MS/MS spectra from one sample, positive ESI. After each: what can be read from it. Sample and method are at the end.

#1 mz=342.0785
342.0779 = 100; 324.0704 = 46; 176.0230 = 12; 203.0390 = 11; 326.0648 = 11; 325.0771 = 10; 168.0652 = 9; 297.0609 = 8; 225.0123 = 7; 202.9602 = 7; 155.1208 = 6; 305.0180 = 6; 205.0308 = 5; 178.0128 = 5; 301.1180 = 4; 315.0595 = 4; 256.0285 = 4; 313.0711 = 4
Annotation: Tentative: alpha-Hydroxymidazolam (C18H13ClFN3O, [M+H]+), OCc1ncc2n1-c1ccc(Cl)cc1C(c1ccccc1F)=NC2, or a close isomer. Elutes at 3.0 min.
Fragment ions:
- 297.0609 C17H11ClFN2+ (loss of CH3NO)
- 324.0704 C18H12ClFN3+ (loss of H2O)
- 342.0779 C18H14ClFN3O+ (precursor)

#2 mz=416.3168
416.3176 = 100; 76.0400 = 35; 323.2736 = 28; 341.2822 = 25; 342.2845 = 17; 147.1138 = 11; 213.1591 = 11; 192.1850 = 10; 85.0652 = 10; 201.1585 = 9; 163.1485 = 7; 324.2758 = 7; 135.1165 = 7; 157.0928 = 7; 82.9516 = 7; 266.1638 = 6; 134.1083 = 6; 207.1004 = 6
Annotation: The ion is C26H42NO3+. Class: Steroids and steroid derivatives. Elutes at 3.7 min.
Ranked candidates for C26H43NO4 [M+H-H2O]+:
- Glycolithocholic acid, CC(CCC(=O)NCC(=O)O)C1CCC2C3CCC4CC(O)CCC4(C)C3CCC12C: 0.20
- something else: 0.80
Fragment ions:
- 76.0400 C2H6NO2+
- 85.0652 C5H9O+
- 135.1165 C10H15+
- 163.1485 C12H19+
- 207.1004 C12H15O3+
- 323.2736 C24H35+ (loss of C2H7NO3)
- 341.2822 C24H37O+ (loss of C2H5NO2)
- 416.3176 C26H42NO3+ (precursor)

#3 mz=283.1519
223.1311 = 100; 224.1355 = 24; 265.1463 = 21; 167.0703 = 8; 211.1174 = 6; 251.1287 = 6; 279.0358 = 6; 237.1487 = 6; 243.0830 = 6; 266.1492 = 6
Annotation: C15H23O5+; most likely C15H22O5 as [M+H]+. No structure assigned. Elutes at 4.3 min.
Fragment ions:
- 167.0703 C9H11O3+
- 223.1311 C13H19O3+ (loss of C2H4O2)
- 237.1487 C14H21O3+ (loss of CH2O2)
- 251.1287 C14H19O4+ (loss of CH4O)
- 265.1463 C15H21O4+ (loss of H2O)

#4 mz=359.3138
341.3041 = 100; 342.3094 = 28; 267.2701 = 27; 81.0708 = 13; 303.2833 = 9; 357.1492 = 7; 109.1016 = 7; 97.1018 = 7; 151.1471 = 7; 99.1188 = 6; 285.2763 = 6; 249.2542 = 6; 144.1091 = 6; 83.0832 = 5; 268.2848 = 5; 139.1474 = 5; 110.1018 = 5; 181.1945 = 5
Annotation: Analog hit: Ceratodictyol | CCCCCCCCCCC(O)C=CCCCOCC(O)CO | [M+H]+ | delta +28.0313 | +C2H4. 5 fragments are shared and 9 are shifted. Ion C21H43O4+, neutral C21H42O4. The formula is firmer than the structure. Elutes at 5.6 min.
Fragment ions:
- 81.0708 C6H9+
- 97.1018 C7H13+
- 109.1016 C8H13+
- 139.1474 C10H19+
- 151.1471 C11H19+
- 267.2701 C18H35O+ (loss of C3H8O3)
- 285.2763 C18H37O2+ (loss of C3H6O2)
- 341.3041 C21H41O3+ (loss of H2O)

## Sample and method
Species: Homo sapiens
Mass spectrometer: maXis
Preparation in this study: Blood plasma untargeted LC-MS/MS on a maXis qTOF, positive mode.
Material: blood plasma
Time: 030 min after dosing
Clinical group: before antibiotics
Method: LC-MS/MS positive mode maXis
Treatment: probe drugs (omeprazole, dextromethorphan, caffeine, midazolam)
Data set: INN - Drug Metabolism Blood
